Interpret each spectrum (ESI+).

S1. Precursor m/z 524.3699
104.1067: 45 <C5H14NO+>
184.0732: 100 <C5H15NO4P+>
506.3602: 13 <C26H53NO6P+ (H2O lost)>
524.3703: 29 <precursor>
Annotation?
lysophosphatidylcholine; LPC 18:0; C26H54NO7P; [M+H]+. Elutes at 9.3 min.

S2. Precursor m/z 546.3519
104.1067: 42 <C5H14NO+>
146.9817: 7 <C2H5NaO4P+>
341.3047: 6 <C21H41O3+>
487.2785: 100 <C23H45NaO7P+ (C3H9N lost)>
546.3561: 8 <precursor>
Identity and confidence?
Lipid LPC 18:0 (C26H54NO7P, [M+Na]+), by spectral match. Elutes at 9.3 min.

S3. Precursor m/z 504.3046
341.3048: 5 <C21H41O3+>
443.2533: 14 <C21H41NaO6P+ (C2H7NO lost)>
461.2636: 100 <C21H43NaO7P+ (C2H5N lost)>
504.3055: 16 <precursor>
Annotation?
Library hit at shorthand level: LPE 18:0 | C23H48NO7P | [M+Na]+. Elutes at 9.4 min.

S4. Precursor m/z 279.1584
95.0852: 9 <C7H11+>
109.1011: 5 <C8H13+>
123.1166: 5 <C9H15+>
137.1327: 5 <C10H17+>
149.0233: 100 <C8H5O3+>
261.2203: 5
262.1796: 7
Identity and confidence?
[M+H]+ of C16H22O4. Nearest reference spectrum Dibutyl phthalate, CCCCOC(=O)c1ccccc1C(=O)OCCCC; the fit is partial, so an isomer is as likely. Elutes at 9.6 min.

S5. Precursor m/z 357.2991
95.0852: 25 <C7H11+>
97.0647: 12 <C6H9O+>
97.1008: 11 <C7H13+>
107.0853: 14 <C8H11+>
109.1007: 28 <C8H13+>
121.1012: 63 <C9H13+>
123.1170: 15 <C9H15+>
135.1166: 70 <C10H15+>
149.1325: 36 <C11H17+>
151.1473: 14 <C11H19+>
163.1480: 18 <C12H19+>
247.2417: 100 <C18H31+>
265.2518: 85 <C18H33O+ (C3H8O3 lost)>
339.2882: 59 <C21H39O3+ (H2O lost)>
What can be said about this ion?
Ion C21H41O4+, likely [M+H]+ of C21H40O4; structure open. (p = 0.97). Elutes at 9.9 min.

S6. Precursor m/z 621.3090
147.1173: 5 <C11H15+>
215.1438: 6 <C15H19O+>
223.0526: 7 <C11H12O3P+>
244.9983: 4 <C5H11O7P2+>
271.2065: 11 <C19H27O+>
279.1152: 9
335.1779: 6
377.0925: 5 <C15H23O7P2+>
433.1548: 38 <C19H31O7P2+>
434.1587: 8
453.1238: 6 <C21H27O7P2+>
509.1866: 11 <C25H35O7P2+>
510.1902: 4
621.3120: 100 <precursor>
Identity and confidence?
Ion C33H51O7P2+, likely [M+H]+ of C33H50O7P2; structure open. Likely class: Benzene and substituted derivatives. (p = 0.92). Elutes at 12.0 min.
Chance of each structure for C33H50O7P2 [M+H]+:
CC(C)(C)c1ccc(OP2OCC3(CO2)COP(=O)(Oc2ccc(C(C)(C)C)cc2C(C)(C)C)OC3)c(C(C)(C)C)c1, p=0.30
CC(C)(C)c1ccc(OP2(=O)OCC3(CO2)COP(=O)(c2ccc(C(C)(C)C)cc2C(C)(C)C)OC3)c(C(C)(C)C)c1 (in silico), p=0.04
other, p=0.66

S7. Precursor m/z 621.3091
159.0805: 7 <C11H11O+>
184.0734: 10 <C9H12O4+•>
213.1638: 9 <C16H21+>
215.1431: 24 <C15H19O+>
223.0519: 32 <C11H12O3P+>
243.1744: 8 <C17H23O+>
271.2055: 45 <C19H27O+>
279.1145: 45 <C15H20O3P+>
335.1770: 30 <C19H28O3P+>
433.1539: 25 <C19H31O7P2+>
453.1228: 36 <C21H27O7P2+>
509.1851: 90 <C25H35O7P2+>
565.2467: 9 <C29H43O7P2+ (C4H8 lost)>
621.3104: 100 <precursor>
Which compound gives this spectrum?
Ion C33H51O7P2+, likely [M+H]+ of C33H50O7P2; structure open. Likely class: Benzene and substituted derivatives. (p = 0.96). Elutes at 12.2 min.
Chance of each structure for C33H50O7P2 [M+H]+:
CC(C)(C)c1ccc(OP2OCC3(CO2)COP(=O)(Oc2ccc(C(C)(C)C)cc2C(C)(C)C)OC3)c(C(C)(C)C)c1, p=0.30
CC(C)(C)c1ccc(OP2(=O)OCC3(CO2)COP(=O)(c2ccc(C(C)(C)C)cc2C(C)(C)C)OC3)c(C(C)(C)C)c1 (in silico), p=0.04
other, p=0.66

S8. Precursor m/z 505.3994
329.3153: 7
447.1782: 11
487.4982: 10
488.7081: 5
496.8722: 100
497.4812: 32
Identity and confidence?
No confident match or formula. Elutes at 12.7 min.

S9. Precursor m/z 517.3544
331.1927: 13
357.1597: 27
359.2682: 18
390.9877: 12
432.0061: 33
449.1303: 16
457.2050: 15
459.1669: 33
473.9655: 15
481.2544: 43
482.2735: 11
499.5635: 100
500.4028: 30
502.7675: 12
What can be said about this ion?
Unknown. Elutes at 12.9 min.

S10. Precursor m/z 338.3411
95.0854: 10
97.1011: 16 <C7H13+>
109.1012: 9 <C8H13+>
111.1169: 11 <C8H15+>
114.0914: 11 <C6H12NO+>
121.1013: 8 <C9H13+>
128.1071: 10 <C7H14NO+>
135.1170: 12 <C10H15+>
142.1229: 8 <C8H16NO+>
149.1328: 11 <C11H17+>
163.1485: 8 <C12H19+>
303.3049: 35 <C22H39+ (H2O + NH3 lost)>
321.3156: 37 <C22H41O+ (NH3 lost)>
338.3421: 100 <precursor>
What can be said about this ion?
FA 22:1 amide, C22H43NO, [M+H]+ (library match). Double-bond position and branching are not determined. Elutes at 13.7 min.

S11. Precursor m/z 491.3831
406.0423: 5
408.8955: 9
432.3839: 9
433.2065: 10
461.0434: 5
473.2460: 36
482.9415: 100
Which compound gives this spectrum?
Unassigned. Elutes at 13.9 min.

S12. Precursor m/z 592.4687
104.1068: 100 <C5H14NO+>
184.0733: 22 <C5H15NO4P+>
592.4698: 66 <precursor>
Identity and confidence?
Lipid LPC O-24:1 (C32H66NO6P, [M+H]+); chains and positions are not fixed. (p = 0.94). Elutes at 14.5 min.

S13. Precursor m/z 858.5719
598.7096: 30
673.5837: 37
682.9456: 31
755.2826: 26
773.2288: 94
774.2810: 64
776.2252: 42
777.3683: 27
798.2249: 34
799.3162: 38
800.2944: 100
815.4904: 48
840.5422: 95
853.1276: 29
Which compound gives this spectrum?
Not annotated. Elutes at 14.5 min.

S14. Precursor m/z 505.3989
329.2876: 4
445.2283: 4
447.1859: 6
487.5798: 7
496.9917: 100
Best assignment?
Unknown. Elutes at 14.7 min.

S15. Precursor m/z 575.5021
93.0695: 11 <C7H9+>
95.0852: 63 <C7H11+>
97.1009: 16 <C7H13+>
107.0853: 10 <C8H11+>
109.1009: 45 <C8H13+>
121.1011: 16 <C9H13+>
123.1167: 30 <C9H15+>
133.1012: 9 <C10H13+>
135.1167: 13 <C10H15+>
137.1324: 14 <C10H17+>
149.1325: 9 <C11H17+>
239.2369: 15 <C16H31O+>
263.2367: 20 <C18H31O+>
575.5024: 100 <precursor>
Best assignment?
The ion is C37H67O4+. (p = 0.99). Elutes at 15.1 min.

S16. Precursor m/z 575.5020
93.0696: 6 <C7H9+>
95.0853: 42 <C7H11+>
97.1010: 9 <C7H13+>
109.1010: 29 <C8H13+>
121.1011: 9 <C9H13+>
123.1168: 20 <C9H15+>
133.1012: 7 <C10H13+>
135.1168: 7 <C10H15+>
137.1325: 11 <C10H17+>
161.1325: 6 <C12H17+>
175.1482: 6 <C13H19+>
239.2371: 13 <C16H31O+>
263.2368: 16 <C18H31O+>
575.5028: 100 <precursor>
What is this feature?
The ion is C37H67O4+. (p = 0.99). Elutes at 15.2 min.

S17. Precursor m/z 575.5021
93.0695: 7 <C7H9+>
95.0852: 41 <C7H11+>
97.1009: 10 <C7H13+>
107.0853: 6 <C8H11+>
109.1009: 25 <C8H13+>
121.1010: 9 <C9H13+>
123.1166: 21 <C9H15+>
133.1011: 6 <C10H13+>
135.1168: 9 <C10H15+>
137.1324: 10 <C10H17+>
161.1322: 5 <C12H17+>
239.2370: 12 <C16H31O+>
263.2366: 16 <C18H31O+>
575.5023: 100 <precursor>
Best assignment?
The ion is C37H67O4+. Likely class: Glycerolipids. (p = 0.99). Elutes at 15.4 min.

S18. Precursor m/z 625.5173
91.0539: 18 <C7H7+>
93.0695: 16 <C7H9+>
95.0852: 36 <C7H11+>
105.0697: 17 <C8H9+>
107.0853: 13 <C8H11+>
109.1009: 22 <C8H13+>
119.0853: 24 <C9H11+>
121.1011: 23 <C9H13+>
133.1011: 19 <C10H13+>
135.1168: 18 <C10H15+>
203.1792: 20 <C15H23+>
265.2526: 13 <C18H33O+>
339.2889: 100 <C21H39O3+>
625.5182: 45 <precursor>
What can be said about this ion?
Ion C41H69O4+, likely [M+H-H2O]+ of C41H70O5; structure open. (p = 0.98). Elutes at 15.5 min.

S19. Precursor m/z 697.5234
146.9820: 18 <C2H5NaO4P+>
514.4595: 100
515.4628: 23
638.4523: 49 <C34H66NNaO6P+ (C3H9N lost)>
639.4556: 12
What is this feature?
Lipid SM 32:1;O2 (C37H75N2O6P, [M+Na]+); chains and positions are not fixed. (p = 0.96). Elutes at 15.8 min.

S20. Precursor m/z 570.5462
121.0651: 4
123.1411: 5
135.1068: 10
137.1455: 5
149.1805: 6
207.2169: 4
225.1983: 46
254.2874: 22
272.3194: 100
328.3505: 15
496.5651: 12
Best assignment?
No annotation. Elutes at 16.0 min.

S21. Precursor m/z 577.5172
93.0695: 8 <C7H9+>
95.0852: 53 <C7H11+>
97.1009: 25 <C7H13+>
109.1010: 39 <C8H13+>
111.1166: 14 <C8H15+>
121.1011: 24 <C9H13+>
123.1167: 21 <C9H15+>
135.1167: 25 <C10H15+>
137.1324: 11 <C10H17+>
149.1325: 13 <C11H17+>
239.2370: 13 <C16H31O+>
247.2419: 10 <C18H31+>
265.2525: 21 <C18H33O+>
577.5186: 100 <precursor>
What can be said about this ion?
The ion is C37H69O4+. (p = 1.00). Elutes at 16.7 min.

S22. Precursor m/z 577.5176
95.0852: 30 <C7H11+>
97.1009: 15 <C7H13+>
109.1010: 22 <C8H13+>
111.1167: 9 <C8H15+>
121.1011: 15 <C9H13+>
123.1167: 13 <C9H15+>
135.1167: 16 <C10H15+>
137.1323: 8 <C10H17+>
149.1324: 7 <C11H17+>
219.2106: 4 <C16H27+>
237.2212: 10 <C16H29O+>
239.2369: 7 <C16H31O+>
265.2526: 10 <C18H33O+>
577.5186: 100 <precursor>
Which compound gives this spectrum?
The ion is C37H69O4+. (p = 1.00). Elutes at 16.9 min.

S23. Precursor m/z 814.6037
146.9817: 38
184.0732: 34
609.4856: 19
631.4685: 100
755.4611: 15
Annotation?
No annotation. Elutes at 17.0 min.

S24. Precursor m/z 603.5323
93.0696: 11 <C7H9+>
95.0852: 65 <C7H11+>
97.1009: 18 <C7H13+>
107.0853: 10 <C8H11+>
109.1010: 45 <C8H13+>
111.1167: 10 <C8H15+>
121.1011: 16 <C9H13+>
123.1167: 31 <C9H15+>
133.1011: 10 <C10H13+>
135.1168: 14 <C10H15+>
137.1324: 14 <C10H17+>
161.1325: 9 <C12H17+>
263.2367: 19 <C18H31O+>
603.5342: 100 <precursor>
What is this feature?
Ion C39H71O4+, likely [M+H-H2O]+ of C39H72O5; structure open. Likely class: Glycerolipids. (p = 0.92). Elutes at 17.2 min.

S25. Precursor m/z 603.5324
93.0696: 12 <C7H9+>
95.0853: 64 <C7H11+>
97.1009: 19 <C7H13+>
107.0853: 10 <C8H11+>
109.1010: 45 <C8H13+>
111.1167: 10 <C8H15+>
121.1012: 14 <C9H13+>
123.1167: 28 <C9H15+>
133.1012: 10 <C10H13+>
135.1167: 13 <C10H15+>
137.1325: 13 <C10H17+>
161.1324: 9 <C12H17+>
263.2367: 20 <C18H31O+>
603.5343: 100 <precursor>
Identity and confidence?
Ion C39H71O4+, likely [M+H-H2O]+ of C39H72O5; structure open. (p = 0.92). Elutes at 17.4 min.

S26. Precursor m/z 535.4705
93.0696: 6 <C7H9+>
95.0853: 28 <C7H11+>
97.1009: 16 <C7H13+>
107.0853: 5 <C8H11+>
109.1010: 32 <C8H13+>
111.1167: 8 <C8H15+>
121.1011: 21 <C9H13+>
123.1167: 14 <C9H15+>
135.1168: 19 <C10H15+>
149.1324: 7 <C11H17+>
191.1794: 12 <C14H23+>
209.1900: 22 <C14H25O+>
253.2526: 10 <C17H33O+>
535.4719: 100 <precursor>
Identity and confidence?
The ion is C34H63O4+. (p = 0.95). Elutes at 17.9 min.

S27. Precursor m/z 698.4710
120.9661: 46
145.9979: 5 <C2H6NNaO3P+>
164.0085: 100 <C2H8NNaO4P+>
385.1751: 8 <C17H31NaO6P+>
429.2381: 4
535.4724: 97 <C34H63O4+>
536.4753: 5
557.4536: 92 <C34H62NaO4+>
558.4561: 5
655.4310: 25 <C34H65NaO8P+ (C2H5N lost)>
698.4732: 7 <precursor>
Annotation?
Ion C36H70NNaO8P+, likely [M+Na]+ of C36H70NO8P; structure open. Likely class: Glycerophospholipids. (p = 0.99). Elutes at 17.9 min.

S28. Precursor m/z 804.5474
146.9817: 42 <C2H5NaO4P+>
313.2736: 8 <C19H37O3+>
489.2368: 4 <C25H39NaO6P+>
599.5032: 16
621.4844: 100
745.4769: 18 <C41H71NaO8P+ (C3H9N lost)>
804.5503: 5 <precursor>
Identity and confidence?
Ion C44H80NNaO8P+, likely [M+Na]+ of C44H80NO8P; structure open. (p = 0.95). Elutes at 18.7 min.

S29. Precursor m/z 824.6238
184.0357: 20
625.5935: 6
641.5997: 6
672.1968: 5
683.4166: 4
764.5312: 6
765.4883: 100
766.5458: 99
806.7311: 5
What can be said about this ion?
No annotation. Elutes at 19.6 min.

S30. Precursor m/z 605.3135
159.0805: 9 <C11H11O+>
193.0414: 8
213.1639: 13 <C16H21+>
215.1430: 30 <C15H19O+>
223.0519: 25 <C11H12O3P+>
241.0625: 7
243.1743: 11 <C17H23O+>
271.2056: 61 <C19H27O+>
279.1144: 100 <C15H20O3P+>
297.1248: 14
335.1770: 49 <C19H28O3P+>
343.0858: 9
493.1905: 7
605.3160: 50 <precursor>
Annotation?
Neutral formula C33H50O6P2 ([M+H]+); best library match Bis (2,4-di-tert-butylphenyl) pentaerythritol diphosphite, SMILES CC(C)(C)c1ccc(OP2OCC3(CO2)COP(Oc2ccc(C(C)(C)C)cc2C(C)(C)C)OC3)c(C(C)(C)C)c1. Elutes at 20.1 min.

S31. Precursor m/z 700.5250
95.0853: 6 <C7H11+>
266.2840: 11 <C18H36N+>
337.2734: 100 <C21H37O3+>
364.2611: 15 <C18H39NO4P+>
Identity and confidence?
Lipid PE O-34:3 (C39H74NO7P, [M+H]+), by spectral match. Elutes at 20.4 min.

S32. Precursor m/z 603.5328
93.0696: 6 <C7H9+>
95.0853: 37 <C7H11+>
97.1009: 12 <C7H13+>
107.0854: 6 <C8H11+>
109.1010: 26 <C8H13+>
111.1167: 6 <C8H15+>
121.1011: 7 <C9H13+>
123.1167: 19 <C9H15+>
133.1012: 6 <C10H13+>
135.1167: 6 <C10H15+>
137.1325: 9 <C10H17+>
263.2368: 15 <C18H31O+>
267.2684: 7 <C18H35O+>
603.5343: 100 <precursor>
Annotation?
Ion C39H71O4+, likely [M+H-H2O]+ of C39H72O5; structure open. (p = 0.92). Elutes at 21.1 min.

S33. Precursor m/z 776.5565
91.0539: 6 <C7H7+>
93.0696: 7 <C7H9+>
95.0852: 5 <C7H11+>
105.0697: 5 <C8H9+>
107.0853: 4 <C8H11+>
119.0854: 6 <C9H11+>
131.0855: 6 <C10H11+>
133.1012: 5 <C10H13+>
145.1012: 5 <C11H13+>
184.0733: 27 <C5H15NO4P+>
185.0770: 4
294.3155: 14 <C20H40N+>
385.2737: 100 <C25H37O3+>
392.2924: 24 <C20H43NO4P+>
Which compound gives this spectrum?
The ion is C45H79NO7P+. Likely class: Glycerophospholipids. (p = 1.00). Elutes at 21.5 min.

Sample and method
MS platform: LTQ Velos ETD
Study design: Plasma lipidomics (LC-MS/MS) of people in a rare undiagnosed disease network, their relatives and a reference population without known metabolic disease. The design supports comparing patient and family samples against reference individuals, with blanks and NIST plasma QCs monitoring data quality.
Sample: method: LC-MS/MS lipidomics positive mode; run type: pooled QC
Title: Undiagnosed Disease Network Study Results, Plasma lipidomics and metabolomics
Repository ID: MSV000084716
